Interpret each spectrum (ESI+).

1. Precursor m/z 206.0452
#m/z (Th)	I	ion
73.0651	0.03
81.0702	0.04
87.0442	0.15
101.0599	0.13
119.0858	0.08
132.0447	0.03	C8H6NO+ (loss of C2H2O3)
136.0761	0.05
143.0857	0.05
146.0603	0.18
147.0650	0.06
147.0808	0.06
159.1574	0.05
162.0552	0.29	C9H8NO2+ (loss of CO2)
178.0501	0.78	C9H8NO3+ (loss of CO)
179.0534	0.07
188.0709	0.19
189.0746	0.04
206.0450	1.00	precursor
C10H8NO4+; most likely C10H7NO4 as [M+H]+. No structure assigned. RT 73 s.
Structure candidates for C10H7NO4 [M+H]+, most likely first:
  0.21 xanthurenic acid, O=C(O)c1cc(O)c2cccc(O)c2n1
  0.04 6-hydroxykynurenic acid, O=C(O)c1cc(=O)c2cc(O)ccc2[nH]1
  0.75 something else

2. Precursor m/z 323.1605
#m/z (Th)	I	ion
69.0338	0.04	C4H5O+
70.0656	0.03
81.0338	0.04	C5H5O+
86.0966	0.04
99.0441	0.05	C5H7O2+
144.0810	1.00	C10H10N+
145.0845	0.09
162.0553	0.22	C9H8NO2+
166.0867	0.04
174.0764	0.07	C7H12NO4+
185.1075	0.10	C12H13N2+
186.0914	0.06	C12H12NO+
258.1128	0.04
276.1231	0.14	C15H18NO4+ (loss of CH5NO)
288.1240	0.12	C16H18NO4+ (loss of H2O + NH3)
289.1269	0.03
305.1499	0.18	C16H21N2O4+ (loss of H2O)
323.1603	0.12	precursor
C16H23N2O5+; most likely C16H22N2O5 as [M+H]+. No structure assigned. RT 83 s.

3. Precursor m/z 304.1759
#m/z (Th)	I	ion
60.0814	0.19	C3H10N+
69.0703	0.10	C5H9+
85.0286	0.64	C4H5O2+
90.9767	0.06
97.0650	0.09	C6H9O+
100.0759	0.34	C5H10NO+
105.0701	0.09	C8H9+
111.1169	0.06	C8H15+
115.0756	0.11	C6H11O2+
125.0599	0.58	C7H9O2+
143.0706	0.30	C7H11O3+
144.1022	0.07	C7H14NO2+
146.0815	0.31	C6H12NO3+
161.0812	0.12	C7H13O4+
227.0917	0.16	C11H15O5+ (loss of C3H11NO)
245.1024	0.18	C11H17O6+ (loss of C3H9N)
259.1657	0.12
304.1760	1.00	precursor
Lipid: CAR 7:1;O2 (C14H25NO6, [M+H]+). RT 68 s.

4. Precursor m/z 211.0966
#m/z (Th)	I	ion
69.0703	0.04
95.0492	0.02
96.0446	0.25
97.0479	0.03
105.0337	0.50	C7H5O+
106.0369	0.04
149.0600	1.00	C9H9O2+ (loss of C2H6O2)
150.0631	0.09
166.0867	0.02
C11H15O4+; most likely C11H14O4 as [M+H]+. No structure assigned. Class: Benzene and substituted derivatives. RT 81 s.
Structure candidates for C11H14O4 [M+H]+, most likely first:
  0.56 2-(2-Hydroxyethoxy)ethyl benzoate, O=C(OCCOCCO)c1ccccc1
  0.44 something else

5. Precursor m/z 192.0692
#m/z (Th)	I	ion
56.0500	0.35	C3H6N+
59.0496	0.06
61.0111	0.19	C2H5S+
98.0602	0.75	C5H8NO+ (loss of C2H6O2S)
102.0552	0.09	C4H8NO2+ (loss of C3H6OS)
104.0530	0.96	C4H10NS+ (loss of C3H4O3)
128.0193	0.07
131.0858	0.16
133.0319	0.38	C5H9O2S+ (loss of C2H5NO)
133.0651	0.08
135.0442	0.06
144.0657	1.00	C6H10NO3+ (loss of CH4S)
145.0692	0.08
145.1014	0.10
146.0602	0.21
146.0643	0.10	C6H12NOS+ (loss of CH2O2)
150.0586	0.55	C5H12NO2S+ (loss of C2H2O)
151.0619	0.05
N-acetyl-dl-methionine, C7H13NO3S, [M+H]+, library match (level 2). SMILES CSCCC(NC(C)=O)C(=O)O The spectrum does not separate it from CCCC(=O)NC(CS)C(=O)O. Compound class: Organic acids and derivatives > Carboxylic acids and derivatives. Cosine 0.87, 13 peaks. RT 69 s.

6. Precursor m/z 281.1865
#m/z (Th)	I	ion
69.0703	0.06	C5H9+
72.0812	0.04
86.0966	1.00	C5H12N+
87.0999	0.05
103.1231	0.12	C5H15N2+
137.0600	0.35	C8H9O2+
138.0634	0.06
162.0552	0.49
163.0585	0.06
179.0704	0.04	C10H11O3+
190.0505	0.03
218.0450	0.06
236.0558	0.25
264.0506	0.17
264.1596	0.21	C15H22NO3+ (loss of NH3)
265.0537	0.04
265.1626	0.03
281.1863	0.98	precursor
C15H25N2O3+; most likely C15H24N2O3 as [M+H]+. No structure assigned. RT 74 s.
Structure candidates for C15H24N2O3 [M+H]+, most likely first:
  0.19 COc1cc(CCC(=O)NCCCCCN)ccc1O (in silico)
  0.81 something else

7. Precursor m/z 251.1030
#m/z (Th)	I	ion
86.0967	0.02
121.0651	0.01
123.0441	0.02
133.0762	0.03	C8H9N2+
153.0911	0.03	C9H13O2+ (loss of C3H2N2O2)
163.0868	0.06	C9H11N2O+ (loss of C3H4O3)
175.0867	0.04	C10H11N2O+ (loss of C2H4O3)
177.0660	0.03	C9H9N2O2+ (loss of C3H6O2)
189.0663	0.02
203.0817	0.06	C11H11N2O2+ (loss of CH4O2)
205.0975	0.06	C11H13N2O2+ (loss of CH2O2)
207.0767	0.34	C10H11N2O3+ (loss of C2H4O)
208.0803	0.03
221.0924	0.06	C11H13N2O3+ (loss of CH2O)
233.0924	0.60	C12H13N2O3+ (loss of H2O)
234.0959	0.09
251.1030	1.00	precursor
The ion is C12H15N2O4+. RT 106 s.

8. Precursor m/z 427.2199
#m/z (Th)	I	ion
70.0656	1.00	C4H8N+
72.0812	0.12	C4H10N+
74.0604	0.22	C3H8NO+
84.0809	0.07	C5H10N+
86.0966	0.06	C5H12N+
110.0715	0.05	C5H8N3+
116.0708	0.19	C5H10NO2+
120.0810	0.11	C8H10N+
123.0443	0.11	C7H7O2+
130.0866	0.05	C6H12NO2+
161.0598	0.09	C10H9O2+
171.1123	0.05	C8H15N2O2+
201.1236	0.05	C9H17N2O3+
213.1237	0.96	C10H17N2O3+
214.1273	0.16
219.0657	0.08	C12H11O4+
266.1505	0.07	C13H20N3O3+
343.1664	0.04
C19H31N4O7+; most likely C19H30N4O7 as [M+H]+. No structure assigned. Class: Polypeptides. RT 107 s.
Structure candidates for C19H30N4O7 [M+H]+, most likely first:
  0.20 CC(=O)NC(C)C(=O)NC(C(=O)N1CCCC1C(=O)N1CCCC1C(=O)O)C(C)O (in silico)
  0.80 something else

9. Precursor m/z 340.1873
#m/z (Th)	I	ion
60.0562	0.04
70.0655	0.05	C4H8N+
86.0967	0.07	C5H12N+
100.0758	0.05	C5H10NO+
119.0607	0.29	C7H7N2+
121.0763	0.50	C7H9N2+
122.0795	0.04
126.0552	0.07	C6H8NO2+
132.1020	0.06	C6H14NO2+
147.0555	1.00	C8H7N2O+
148.0587	0.07
162.0552	0.06	C9H8NO2+
177.0550	0.05	C10H9O3+
278.1504	0.10	C14H20N3O3+ (loss of C2H6O2)
297.1454	0.04
322.1768	0.53	C16H24N3O4+ (loss of H2O)
323.1801	0.10
340.1873	0.51	precursor
C16H26N3O5+; most likely C16H25N3O5 as [M+H]+. No structure assigned. RT 105 s.

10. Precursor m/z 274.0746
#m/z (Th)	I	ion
70.0655	0.06	C4H8N+
72.0812	0.06	C4H10N+
86.0967	0.09	C5H12N+
107.0493	0.06	C7H7O+
108.0116	0.05	C2H6NO2S+
116.0707	0.10	C5H10NO2+
121.0650	0.63	C8H9O+
122.0684	0.04
126.0222	1.00	C2H8NO3S+
128.0708	0.16	C6H10NO2+
130.1227	0.06
149.0600	0.94	C9H9O2+
150.0633	0.09
213.1237	0.03
232.9235	0.05
255.1343	0.07
256.1915	0.03
274.0748	0.03	precursor
C11H16NO5S+; most likely C11H15NO5S as [M+H]+. No structure assigned. RT 66 s.
Structure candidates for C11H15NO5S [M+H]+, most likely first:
  0.19 O=C(CCc1cccc(O)c1)NCCS(=O)(=O)O (in silico)
  0.81 something else

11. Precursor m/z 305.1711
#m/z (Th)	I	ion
82.0655	0.05	C5H8N+
84.0811	0.06	C5H10N+
85.0287	0.07	C4H5O2+
86.0967	0.08	C5H12N+
100.0759	1.00	C5H10NO+
101.0793	0.05
116.0708	0.11	C5H10NO2+
125.0600	0.05	C7H9O2+
128.0709	0.04	C6H10NO2+
130.0866	0.04
132.1022	0.11	C6H14NO2+
146.0815	0.72	C6H12NO3+
147.0848	0.04
241.1552	0.05	C12H21N2O3+ (loss of CH2O2 + H2O)
259.1658	0.31	C12H23N2O4+ (loss of CH2O2)
277.0276	0.04
287.1607	0.08	C13H23N2O5+ (loss of H2O)
305.1709	0.20	precursor
C13H25N2O6+; most likely C13H24N2O6 as [M+H]+. No structure assigned. Class: Carboxylic acids and derivatives. RT 65 s.

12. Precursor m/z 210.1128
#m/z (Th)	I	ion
69.0703	0.05	C5H9+
73.0288	0.03
87.0443	0.02
96.0445	0.29	C5H6NO+
105.0337	0.49	C7H5O+
106.0369	0.02
133.1014	0.02
149.0600	1.00	C9H9O2+ (loss of C2H7NO)
150.0632	0.06
151.0393	0.02
192.1021	0.02
210.1128	0.94	precursor
The ion is C11H16NO3+. RT 94 s.
Structure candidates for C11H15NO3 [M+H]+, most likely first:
  0.22 N,N-bis(2-hydroxyethyl)benzamide, O=C(c1ccccc1)N(CCO)CCO
  0.78 something else

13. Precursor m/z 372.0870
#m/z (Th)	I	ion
60.0449	0.19	C2H6NO+
115.0504	0.10	C4H7N2O2+
130.0654	0.06	C9H8N+
132.0811	0.07	C9H10N+
146.0601	0.08	C9H8NO+
159.0921	0.07	C10H11N2+
163.0757	0.06	C10H11O2+
164.0709	0.16	C9H10NO2+
182.0818	0.07	C9H12NO3+
188.0709	1.00	C11H10NO2+
189.0743	0.10
205.0975	0.50	C11H13N2O2+
206.1008	0.08
246.1242	0.14	C13H16N3O2+
274.1187	0.06	C14H16N3O3+ (loss of H2O4S)
292.1295	0.58	C14H18N3O4+ (loss of SO3)
293.1329	0.10
326.0696	0.09
C14H18N3O7S+; most likely C14H17N3O7S as [M+H]+. No structure assigned. Class: Carboxylic acids and derivatives. RT 91 s.
Structure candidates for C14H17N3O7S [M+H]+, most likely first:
  0.21 NC(COS(=O)(=O)O)C(=O)NC(Cc1c[nH]c2ccccc12)C(=O)O (in silico)
  0.79 something else

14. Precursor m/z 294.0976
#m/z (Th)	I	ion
69.0339	0.70	C4H5O+
84.0811	0.03
86.0966	0.04
120.0445	0.07	C7H6NO+
120.0810	0.03
136.0760	0.04
144.0812	0.04
162.0553	1.00	C9H8NO2+
163.0585	0.08
166.0865	0.03
190.0501	0.09	C10H8NO3+
190.0865	0.04
221.1288	0.05
248.0926	0.03
267.8839	0.10
276.0871	0.38	C14H14NO5+ (loss of H2O)
277.0904	0.04
285.8947	0.04
C14H16NO6+; most likely C14H15NO6 as [M+H]+. No structure assigned. RT 89 s.

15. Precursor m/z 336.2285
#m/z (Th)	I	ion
72.0812	0.59	C4H10N+
99.0919	0.12	C5H11N2+
99.0947	0.03
100.0758	1.00	C5H10NO+
101.0793	0.05
107.0493	0.06	C7H7O+
117.1025	0.03
146.0603	0.05	C9H8NO+
148.1123	0.03
170.1654	0.05	C9H20N3+
171.1494	0.07	C9H19N2O+
188.1762	0.09	C9H22N3O+
206.1176	0.04
220.1338	0.14	C13H18NO2+
295.8783	0.03
319.2026	0.14	C18H27N2O3+ (loss of NH3)
320.2047	0.04
336.2287	0.78	precursor
C18H30N3O3+; most likely C18H29N3O3 as [M+H]+. No structure assigned. RT 99 s.

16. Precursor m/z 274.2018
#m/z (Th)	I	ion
70.0656	0.03	C4H8N+
81.0702	0.01	C6H9+
86.0966	0.02	C5H12N+
116.0707	0.06	C5H10NO2+
116.1071	0.02	C6H14NO+
121.0650	0.04	C8H9O+
126.0222	0.08
149.0602	0.07	C9H9O2+
194.1905	0.07	C13H24N+ (loss of CH4O4)
196.1699	0.10	C12H22NO+ (loss of C2H6O3)
197.1742	0.01
212.2014	0.01	C13H26NO+ (loss of CH2O3)
214.1803	0.02	C12H24NO2+ (loss of C2H4O2)
216.1233	0.02	C10H18NO4+ (loss of C4H10)
238.1802	0.03	C14H24NO2+ (loss of 2 H2O)
256.1911	0.22	C14H26NO3+ (loss of H2O)
257.1945	0.03
274.2017	1.00	precursor
C14H28NO4+; most likely C14H27NO4 as [M+H]+. No structure assigned. RT 70 s.
Structure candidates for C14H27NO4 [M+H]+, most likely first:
  0.12 CC1NC(CCCCCC(O)CC(=O)O)CCC1O (in silico)
  0.03 CCCC(O)CC1CCCC(CC(O)CC(=O)O)N1 (in silico)
  0.85 something else

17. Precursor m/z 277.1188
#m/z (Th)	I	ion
132.0448	0.23	C8H6NO+
142.0864	0.15	C7H12NO2+
144.0810	0.18	C10H10N+
146.0603	0.20	C9H8NO+
149.0235	0.18	C8H5O3+
162.0552	0.12	C9H8NO2+
186.0916	0.61	C12H12NO+ (loss of C2H5NO3)
188.0708	0.15	C11H10NO2+ (loss of C3H7NO2)
190.0865	0.50	C11H12NO2+ (loss of C3H5NO2)
192.1020	0.13	C11H14NO2+ (loss of C3H3NO2)
197.8911	0.22
201.0659	0.24	C11H9N2O2+ (loss of C3H8O2)
218.0814	1.00	C12H12NO3+ (loss of C2H5NO)
229.0975	0.16	C13H13N2O2+ (loss of CH4O2)
243.0766	0.24	C13H11N2O3+ (loss of CH6O)
253.8804	0.16
260.0919	0.13	C14H14NO4+ (loss of NH3)
277.1188	0.24	precursor
C14H17N2O4+; most likely C14H16N2O4 as [M+H]+. No structure assigned. RT 82 s.

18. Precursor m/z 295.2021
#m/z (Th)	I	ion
70.0655	0.15	C4H8N+
72.0812	0.81	C4H10N+
84.0811	0.11	C5H10N+
85.0286	0.17	C4H5O2+
86.0966	0.61	C5H12N+
88.0759	0.10	C4H10NO+
100.0758	1.00	C5H10NO+
107.0491	0.25	C7H7O+
130.1228	0.25	C7H16NO+
136.0398	0.20	C7H6NO2+
159.0655	0.12
220.1333	0.18	C13H18NO2+ (loss of C3H9NO)
232.9232	0.15
261.0972	0.15
267.8834	0.16
278.1752	0.44	C16H24NO3+ (loss of NH3)
279.1344	0.15
295.2022	0.82	precursor
The ion is C16H27N2O3+. RT 78 s.

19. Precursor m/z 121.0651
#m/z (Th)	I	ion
56.9654	0.06
61.0402	0.24
62.9295	0.11
79.0182	0.19	C5H3O+ (loss of C3H6)
79.0545	0.14	C6H7+ (loss of C2H2O)
80.0498	0.06
84.9599	0.16
88.0232	0.11
91.0544	0.22	C7H7+ (loss of CH2O)
93.0700	0.47	C7H9+ (loss of CO)
95.0492	0.10	C6H7O+ (loss of C2H2)
97.0078	0.09
103.0544	1.00	C8H7+ (loss of H2O)
103.9558	0.06
104.0577	0.08
105.0337	0.19	C7H5O+ (loss of CH4)
105.0700	0.08
121.0650	0.43	precursor
The ion is C8H9O+. RT 87 s.

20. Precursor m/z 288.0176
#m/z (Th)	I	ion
81.0702	0.03
82.0653	0.03
84.0810	0.08
130.0865	0.50
144.1385	0.06
162.0553	0.70	C9H8NO2+
163.0586	0.05
195.1129	0.04
208.8834	0.26
211.0868	0.04
226.8938	0.14
236.8782	0.11
242.0121	1.00	C9H8NO5S+ (loss of CH2O2)
243.0157	0.12
254.8886	0.03
264.8734	0.18
270.0072	0.08	C10H8NO6S+ (loss of H2O)
282.8840	0.05
C10H10NO7S+; most likely C10H9NO7S as [M+H]+. No structure assigned. RT 76 s.

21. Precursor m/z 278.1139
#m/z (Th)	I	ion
70.0655	0.15	C4H8N+
112.0871	0.06	C5H10N3+
120.0447	0.06	C7H6NO+
132.0809	0.05	C9H10N+
141.0661	0.21	C6H9N2O2+
149.0234	0.08	C8H5O3+
149.0745	0.13
150.0551	0.04	C8H8NO2+
162.0553	0.15	C9H8NO2+
176.0711	0.09	C10H10NO2+
186.0915	0.06	C12H12NO+ (loss of CH4N2O3)
190.0498	0.04	C10H8NO3+ (loss of C3H8N2O)
232.1087	0.08	C12H14N3O2+ (loss of CH2O2)
233.0926	0.04	C12H13N2O3+ (loss of CH3NO)
260.1034	0.79	C13H14N3O3+ (loss of H2O)
261.1070	0.16
261.1273	0.04
278.1139	1.00	precursor
The ion is C13H16N3O4+. RT 104 s.

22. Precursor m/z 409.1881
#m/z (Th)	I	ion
144.0811	0.03
146.0603	0.17	C9H8NO+
159.0919	0.03
188.0709	1.00	C11H10NO2+
189.0742	0.14
205.0975	0.28	C11H13N2O2+
206.1010	0.03
The ion is C22H25N4O4+. Class: Indoles and derivatives. RT 62 s.
Structure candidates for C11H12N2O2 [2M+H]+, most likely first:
  0.30 Tryptophan, NC(Cc1c[nH]c2ccccc12)C(=O)O
  0.70 something else

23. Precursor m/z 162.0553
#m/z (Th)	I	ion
84.9599	0.02
105.0337	0.20	C7H5O+ (loss of C2H3NO)
106.0371	0.01
113.9639	0.01
114.9564	0.01
116.0708	0.02
116.9719	0.01
117.9799	0.01
144.0447	0.02	C9H6NO+ (loss of H2O)
162.0553	1.00	precursor
The ion is C9H8NO2+. RT 72 s.
Structure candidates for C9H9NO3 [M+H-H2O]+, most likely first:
  0.30 Hippuric acid, O=C(O)CNC(=O)c1ccccc1
  0.70 something else

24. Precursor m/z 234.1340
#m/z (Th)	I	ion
87.0443	0.05	C4H7O2+
88.0395	0.05	C3H6NO2+
93.0700	0.06	C7H9+
104.0708	1.00	C4H10NO2+
107.0856	0.07	C8H11+
113.9638	0.05
124.0760	0.05	C7H10NO+
130.0502	0.05	C5H8NO3+
135.0807	0.11	C9H11O+ (loss of CH9NO4)
153.0912	0.28	C9H13O2+ (loss of CH7NO3)
171.1019	0.05	C9H15O3+ (loss of CH5NO2)
181.0857	0.07	C10H13O3+ (loss of 2 H2O + NH3)
184.0973	0.08	C9H14NO3+ (loss of CH6O2)
199.0966	0.10	C10H15O4+ (loss of H2O + NH3)
202.1075	0.09	C9H16NO4+ (loss of CH4O)
216.1236	0.11	C10H18NO4+ (loss of H2O)
217.1075	0.11	C10H17O5+ (loss of NH3)
234.1340	0.14	precursor
C10H20NO5+; most likely C10H19NO5 as [M+H]+. No structure assigned. Class: Carboxylic acids and derivatives. RT 106 s.
Structure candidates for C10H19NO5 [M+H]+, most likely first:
  0.49 Methyl pantothenate, COC(=O)CCNC(=O)C(O)C(C)(C)CO
  0.51 something else

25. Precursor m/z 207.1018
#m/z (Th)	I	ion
67.0547	0.14	C5H7+
84.9599	0.16
87.0443	0.14	C4H7O2+
91.0543	0.21	C7H7+
105.0701	0.30	C8H9+
107.0493	0.08	C7H7O+
117.0700	0.10	C9H9+ (loss of C3H6O3)
119.0858	0.51	C9H11+ (loss of C3H4O3)
129.0702	0.23	C10H9+ (loss of C2H6O3)
133.1016	0.10	C10H13+ (loss of C2H2O3)
143.0859	0.44	C11H11+ (loss of CH2O2 + H2O)
147.0807	1.00	C10H11O+ (loss of C2H4O2)
148.0841	0.14
149.0600	0.14	C9H9O2+ (loss of C3H6O)
161.0963	0.14	C11H13O+ (loss of CH2O2)
162.0552	0.50
189.0911	0.14	C12H13O2+ (loss of H2O)
207.1019	0.18	precursor
The ion is C12H15O3+. RT 90 s.
Structure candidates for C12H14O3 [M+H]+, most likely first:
  0.06 CC(=O)C=CC=CC=CC1CCC(=O)O1 (in silico)
  0.06 1,5,5a,6,7,8a,9,9a-octahydroazuleno[6,7-b]furan-2,8-dione, O=C1CC2CC3C(=O)CCC3CC=C2O1
  0.88 something else

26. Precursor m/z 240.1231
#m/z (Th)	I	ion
59.0497	0.27	C3H7O+
69.0704	0.06	C5H9+
73.0288	0.06	C3H5O2+
89.0599	0.05	C4H9O2+
101.0599	0.30	C5H9O2+
105.0337	0.70	C7H5O+
106.0370	0.10
108.0446	0.36	C6H6NO+
126.0552	0.32	C6H8NO2+
149.0600	0.33	C9H9O2+ (loss of C3H9NO2)
150.0633	0.07
153.1024	0.06
162.0553	0.08	C9H8NO2+ (loss of C3H10O2)
163.0757	0.61	C10H11O2+ (loss of C2H7NO2)
164.0793	0.10
181.0498	0.07	C9H9O4+ (loss of C3H9N)
199.1078	0.11
240.1235	1.00	precursor
Ion formula probably C12H18NO4+. RT 91 s.

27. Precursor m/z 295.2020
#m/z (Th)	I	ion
84.0810	0.05	C5H10N+
102.0915	0.06	C5H12NO+
107.0493	0.16	C7H7O+
149.0600	0.05	C9H9O2+
161.1078	0.08	C10H13N2+
206.1179	1.00	C12H16NO2+ (loss of C4H11NO)
207.0769	0.04
207.1214	0.12
221.1290	0.06	C12H17N2O2+ (loss of C4H10O)
233.0925	0.09
251.1031	0.56
252.1065	0.04
260.1034	0.15
278.1141	0.26
278.1756	0.46	C16H24NO3+ (loss of NH3)
279.1180	0.04
279.1790	0.06
295.2019	0.44	precursor
The ion is C16H27N2O3+. RT 107 s.

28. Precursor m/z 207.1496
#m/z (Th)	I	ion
58.0657	0.04
59.0497	0.06	C3H7O+
73.0288	0.03
81.0702	0.03
84.9600	0.09
87.0442	0.09
105.0338	0.04	C7H5O+
105.0702	0.15	C8H9+
121.0649	0.05	C8H9O+ (loss of C4H10N2)
131.0859	0.08	C10H11+ (loss of C2H8N2O)
133.0651	0.06	C9H9O+ (loss of C3H10N2)
147.0804	0.05	C10H11O+ (loss of C2H8N2)
149.0600	0.06
149.0962	0.07	C10H13O+ (loss of C2H6N2)
162.0551	0.13
190.1229	1.00	C12H16NO+ (loss of NH3)
191.1262	0.12
207.1494	0.07	precursor
The ion is C12H19N2O+. RT 98 s.

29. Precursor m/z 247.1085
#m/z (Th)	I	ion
70.0656	0.12	C4H8N+
85.0286	0.32	C4H5O2+
86.0966	0.14
116.0708	0.17	C5H10NO2+
144.0810	0.16	C10H10N+
146.0604	0.08	C9H8NO+
156.0811	1.00	C11H10N+ (loss of C2H5NO3)
157.0845	0.13
170.0605	0.11	C11H8NO+ (loss of C2H7NO2)
174.0916	0.20	C11H12NO+ (loss of C2H3NO2)
184.0762	0.10	C12H10NO+ (loss of CH5NO2)
188.0709	0.12	C11H10NO2+ (loss of C2H5NO)
202.0867	0.09	C12H12NO2+ (loss of CH3NO)
202.1440	0.18
224.9276	0.26
229.0974	0.11	C13H13N2O2+ (loss of H2O)
230.0816	0.24	C13H12NO3+ (loss of NH3)
247.1082	0.18	precursor
C13H15N2O3+; most likely C13H14N2O3 as [M+H]+. No structure assigned. RT 103 s.
Structure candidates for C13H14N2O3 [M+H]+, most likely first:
  0.20 O=C(O)C1Cc2c([nH]c3ccccc23)C(CO)N1
  0.80 something else

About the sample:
Organism: Mus musculus
MS platform: Q Exactive
Sample: method: C18 positive mode DDA Q Exactive; material: feces
Project: Maternal Infant Mouse Antibiotics
Keywords: antibiotics, milk
MassIVE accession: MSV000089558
